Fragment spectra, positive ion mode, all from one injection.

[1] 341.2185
strong (>30%): 179.034 [C9H7O4+ (loss of C7H22N4)]
medium (5-30%): 137.060 [C8H9O2+] 182.129 [C9H16N3O+ (loss of C7H13NO3)] 187.076 [C12H11O2+ (loss of C4H18N4O2)] 279.101 161.059 [C10H9O2+ (loss of C6H20N4O2)] 175.075 [C11H11O2+ (loss of C5H18N4O2)] 251.106 291.104
ID: Composition C16H29N4O4+; not identified further. Another ion of the same compound would help confirm this. (p = 0.98). Eluted at 413 s.

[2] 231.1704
strong (>30%): 86.096 [C5H12N+ (loss of C6H11NO3)]
medium (5-30%): 132.101 [C6H14NO2+ (loss of C5H9NO)] 115.053 [C9H7+ (loss of C2H16N2O3)] 143.048
ID: C11H23N2O3+; most likely C11H22N2O3 as [M+H]+. No structure assigned. (p = 0.95). Eluted at 351 s.
Structure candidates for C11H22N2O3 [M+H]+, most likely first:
  17% Leucylvaline, CC(C)CC(N)C(=O)NC(C(=O)O)C(C)C
  83% something else

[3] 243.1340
strong (>30%): 86.096 [C5H12N+ (loss of C6H7NO4)] 84.044 [C4H6NO+ (loss of C7H13NO3)]
medium (5-30%): 132.102 [C6H14NO2+ (loss of C5H5NO2)]
ID: Composition C11H19N2O4+; not identified further. Class: Carboxylic acids and derivatives. (p = 1.00). Eluted at 280 s.

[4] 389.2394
strong (>30%): 173.128 [C8H17N2O2+] 86.096 [C5H12N+]
medium (5-30%): 201.123 [C9H17N2O3+ (loss of C8H16N2O3)] 189.124 [C8H17N2O3+] 120.044 [C7H6NO+] 168.012 237.945 176.954
weak (<5%): 188.846
ID: C17H33N4O6+; most likely C17H32N4O6 as [M+H]+. No structure assigned. Class: Polypeptides. (p = 0.95). Eluted at 476 s.
Structure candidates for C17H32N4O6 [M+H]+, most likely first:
  12% CC(C)CC(NC(=O)C(N)CO)C(=O)NC(CC(C)C)C(=O)NCC(=O)O (in silico)
  3% CCC(C)C(NC(=O)C(N)CO)C(=O)NC(CC(C)C)C(=O)NCC(=O)O (in silico)
  85% something else

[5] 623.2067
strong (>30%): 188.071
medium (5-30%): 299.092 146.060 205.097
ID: No confident match or formula. Eluted at 339 s.

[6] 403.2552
strong (>30%): 86.096 [C5H12N+] 143.117 [C7H15N2O+]
medium (5-30%): 171.113 [C8H15N2O2+] 215.139 [C10H19N2O3+ (loss of C8H16N2O3)] 233.149 [C10H21N2O4+ (loss of C8H14N2O2)] 347.097 201.053 [C12H9O3+]
ID: C18H35N4O6+; most likely C18H34N4O6 as [M+H]+. No structure assigned. (p = 0.96). Eluted at 472 s.

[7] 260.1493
strong (>30%): 114.091 [C6H12NO+ (loss of C6H10O4)]
medium (5-30%): 214.144 [C11H20NO3+ (loss of CH2O2)]
weak (<5%): 96.080 [C6H10N+ (loss of C6H12O5)]
ID: C12H22NO5+; most likely C12H21NO5 as [M+H]+. No structure assigned. (p = 0.98). Eluted at 484 s.
Structure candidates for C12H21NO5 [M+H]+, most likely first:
  46% 6-(5-carboxypentylamino)-6-oxohexanoic acid, O=C(O)CCCCCNC(=O)CCCCC(=O)O
  7% 6-(6-aminohexanoyloxy)-6-oxohexanoic acid, NCCCCCC(=O)OC(=O)CCCCC(=O)O
  47% something else

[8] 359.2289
strong (>30%): 86.096 [C5H12N+] 157.133 [C8H17N2O+] 143.118 [C7H15N2O+] 185.128 [C9H17N2O2+ (loss of C7H14N2O3)]
medium (5-30%): 175.107 [C7H15N2O3+ (loss of C9H16N2O2)] 171.112 [C8H15N2O2+ (loss of C8H16N2O3)] 129.102 [C6H13N2O+]
weak (<5%): 197.078
ID: C16H31N4O5+; most likely C16H30N4O5 as [M+H]+. No structure assigned. Class: Polypeptides. (p = 1.00). Eluted at 339 s.

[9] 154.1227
strong (>30%): 98.060 [C5H8NO+ (loss of C4H8)] 154.122 [C9H16NO+ (precursor)] 83.049 [C5H7O+ (loss of C4H9N)]
medium (5-30%): 112.112 [C7H14N+ (loss of C2H2O)] 136.112 [C9H14N+ (loss of H2O)] 123.080 [C8H11O+ (loss of CH5N)]
ID: Composition C9H16NO+; not identified further. (p = 1.00). Eluted at 425 s.

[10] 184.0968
strong (>30%): 124.075 [C7H10NO+ (loss of C2H4O2)]
medium (5-30%): 95.049 [C6H7O+ (loss of C3H7NO2)] 96.080 [C6H10N+ (loss of C3H4O3)] 81.070 [C6H9+ (loss of C3H5NO3)] 112.075 [C6H10NO+ (loss of C3H4O2)] 96.939 164.852
ID: Composition C9H14NO3+; not identified further. (p = 1.00). Eluted at 234 s.

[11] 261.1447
strong (>30%): 86.096 [C5H12N+ (loss of C6H9NO5)] 84.044 [C4H6NO+ (loss of C7H15NO4)] 132.101 [C6H14NO2+ (loss of C5H7NO3)]
medium (5-30%): 197.129 [C10H17N2O2+ (loss of CH2O2 + H2O)] 102.054 [C4H8NO2+ (loss of C7H13NO3)] 198.022 190.836
weak (<5%): 250.312
ID: C11H21N2O5+; most likely C11H20N2O5 as [M+H]+. No structure assigned. Class: Carboxylic acids and derivatives. (p = 0.98). Eluted at 271 s.
Structure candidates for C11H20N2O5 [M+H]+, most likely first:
  50% Glu-Leu, CC(C)CC(NC(=O)C(N)CCC(=O)O)C(=O)O
  4% glutamylisoleucine, CCC(C)C(NC(=O)C(N)CCC(=O)O)C(=O)O
  46% something else

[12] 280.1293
strong (>30%): 200.070 [C12H10NO2+ (loss of CH8N2O2)] 175.086 [C10H11N2O+ (loss of C3H7NO3)] 120.080 [C8H10N+ (loss of C5H8N2O4)] 172.075 [C11H10NO+ (loss of C2H8N2O3)] 91.054 [C7H7+ (loss of C6H11N3O4)] 182.060 [C12H8NO+ (loss of CH10N2O3)]
medium (5-30%): 87.055 [C3H7N2O+ (loss of C10H11NO3)] 157.064 [C11H9O+ (loss of C2H9N3O3)] 131.049 [C9H7O+ (loss of C4H11N3O3)] 130.065 [C9H8N+ (loss of C4H10N2O4)] 103.054 [C8H7+ (loss of C5H11N3O4)]
weak (<5%): 147.091 166.086 [C9H12NO2+ (loss of C4H6N2O2)]
ID: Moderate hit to asparaginyl-phenylalanine, NC(=O)CC(N)C(=O)NC(Cc1ccccc1)C(=O)O; C13H17N3O4 as [M+H]+. The formula is firmer than the structure. Compound class: Organic acids and derivatives > Carboxylic acids and derivatives. Eluted at 323 s.

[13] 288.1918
strong (>30%): 129.102 [C6H13N2O+ (loss of C7H13NO3)]
medium (5-30%): 86.096 [C5H12N+] 132.102 [C6H14NO2+ (loss of C7H12N2O2)] 143.118 [C7H15N2O+ (loss of C6H11NO3)] 175.118
weak (<5%): 107.108
ID: C13H26N3O4+; most likely C13H25N3O4 as [M+H]+. No structure assigned. Class: Carboxylic acids and derivatives. (p = 0.95). Eluted at 437 s.
Structure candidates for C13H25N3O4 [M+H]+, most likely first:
  32% Gly-Val-Leu, CC(C)CC(NC(=O)C(NC(=O)CN)C(C)C)C(=O)O
  7% Gly-Val-Ile, CCC(C)C(NC(=O)C(NC(=O)CN)C(C)C)C(=O)O
  61% something else

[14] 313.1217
strong (>30%): 120.080 [C8H10N+ (loss of C6H11NO4S)] 130.049 [C5H8NO3+ (loss of C9H13NOS)] 166.053 [C5H12NO3S+ (loss of C9H9NO)]
medium (5-30%): 149.025 113.848
weak (<5%): 84.044 [C4H6NO+]
ID: C14H21N2O4S+; most likely C14H20N2O4S as [M+H]+. No structure assigned. Class: Carboxylic acids and derivatives. (p = 0.97). Eluted at 186 s.
Structure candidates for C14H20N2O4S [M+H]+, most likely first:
  48% CS(=O)CCC(NC(=O)C(N)Cc1ccccc1)C(=O)O
  52% something else

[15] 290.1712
strong (>30%): 86.096 [C5H12N+] 173.128 [C8H17N2O2+ (loss of C4H7NO3)] 143.118 [C7H15N2O+ (loss of C5H9NO4)]
medium (5-30%): 128.107 [C7H14NO+ (loss of C5H10N2O4)] 87.055 [C3H7N2O+]
ID: C12H24N3O5+; most likely C12H23N3O5 as [M+H]+. No structure assigned. (p = 0.99). Eluted at 218 s.

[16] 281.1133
strong (>30%): 120.080 [C8H10N+ phenylalanine immonium]
medium (5-30%): 175.086 [C10H11N2O+ (loss of C3H6O4)] 88.039 [C3H6NO2+ (loss of C10H11NO3)] 136.062 200.070 [C12H10NO2+ (loss of CH7NO3)] 166.086 [C9H12NO2+ from *NC(Cc1ccccc1)C(=O)O] 91.054 [C7H7+ benzyl/tropylium] 182.060 [C12H8NO+ (loss of CH9NO4)] 172.075 [C11H10NO+ (loss of C2H7NO4)] 131.049 [C9H7O+ (loss of C4H10N2O4)]
weak (<5%): 130.065 [C9H8N+ (loss of C4H9NO5)] 103.054 [C8H7+ (loss of C5H10N2O5)] 162.041
ID: Neutral formula C13H16N2O5 ([M+H]+); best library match Asp-Phe, SMILES NC(CC(=O)O)C(=O)NC(Cc1ccccc1)C(=O)O. A positional isomer or stereoisomer could give the same spectrum. Compound class: Organic acids and derivatives / Carboxylic acids and derivatives. Eluted at 351 s.

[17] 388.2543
strong (>30%): 89.059 [C4H9O2+ from *CCOCCO] 133.086 [C6H13O3+ from *CCOCCOCCO]
medium (5-30%): 209.026 87.043 [C4H7O2+]
weak (<5%): 380.903 192.200
ID: Octaethylene glycol, OCCOCCOCCOCCOCCOCCOCCOCCO; C16H34O9, [M+NH4]+. No standard was run. Class: Organooxygen compounds. (p = 0.90). Eluted at 447 s.
Structure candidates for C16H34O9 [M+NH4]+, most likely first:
  90% Octaethylene glycol, OCCOCCOCCOCCOCCOCCOCCOCCO
  10% something else

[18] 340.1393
strong (>30%): 160.076 [C10H10NO+ (loss of C6H12O6)]
medium (5-30%): 132.081 [C9H10N+] 132.044 [C8H6NO+]
weak (<5%): 118.065 [C8H8N+]
ID: Composition C16H22NO7+; not identified further. (p = 1.00). Eluted at 383 s.

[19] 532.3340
strong (>30%): 201.123 [C9H17N2O3+] 173.128 [C8H17N2O2+] 199.180 [C11H23N2O+]
medium (5-30%): 86.096 [C5H12N+] 314.208 219.134 [C9H19N2O4+] 227.176
weak (<5%): 215.138 [C10H19N2O3+] 519.872
ID: C24H46N5O8+; most likely C24H45N5O8 as [M+H]+. No structure assigned. (p = 0.97). Eluted at 495 s.

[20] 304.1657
strong (>30%): 188.070 [C11H10NO2+ (loss of C5H12N2O)]
medium (5-30%): 146.060 [C9H8NO+ (loss of C7H14N2O2)] 159.092 [C10H11N2+ (loss of C6H11NO3)]
weak (<5%): 86.096 [C5H12N+] 205.097 [C11H13N2O2+ (loss of C5H9NO)]
ID: C16H22N3O3+; most likely C16H21N3O3 as [M+H]+. No structure assigned. (p = 0.90). Eluted at 488 s.
Structure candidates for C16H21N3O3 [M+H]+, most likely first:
  27% Val-trp, CC(C)C(N)C(=O)NC(Cc1c[nH]c2ccccc12)C(=O)O
  6% 2-(2-aminopentanoylamino)-3-(1H-indol-3-yl)propanoic acid, CCCC(N)C(=O)NC(Cc1c[nH]c2ccccc12)C(=O)O
  67% something else

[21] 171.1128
strong (>30%): 101.070 [C4H9N2O+ (loss of C4H6O)] 153.102 [C8H13N2O+ (loss of H2O)]
medium (5-30%): 171.113 [C8H15N2O2+ (precursor)] 95.049 [C6H7O+ (loss of C2H8N2O)] 84.080 [C5H10N+ (loss of C3H5NO2)] 84.044 [C4H6NO+ (loss of C4H9NO)] 124.986 140.135
ID: Composition C8H15N2O2+; not identified further. (p = 1.00). Eluted at 307 s.

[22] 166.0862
strong (>30%): 121.028 [C7H5O2+ (loss of C2H7N)]
medium (5-30%): 111.044 [C6H7O2+ (loss of C3H5N)]
weak (<5%): 121.065 [C8H9O+ (loss of CH3NO)] 139.039
ID: Composition C9H12NO2+; not identified further. (p = 1.00). Eluted at 367 s.

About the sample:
Organism or sample type: Sorghum bicolor
MS platform: Orbitrap Fusion
Study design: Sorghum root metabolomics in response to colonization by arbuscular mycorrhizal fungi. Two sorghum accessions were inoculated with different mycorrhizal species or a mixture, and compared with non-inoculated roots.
Strain: accession PI29
Method: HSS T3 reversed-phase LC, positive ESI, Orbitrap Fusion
Material: root
Study: Sorghum Root Metabolomics
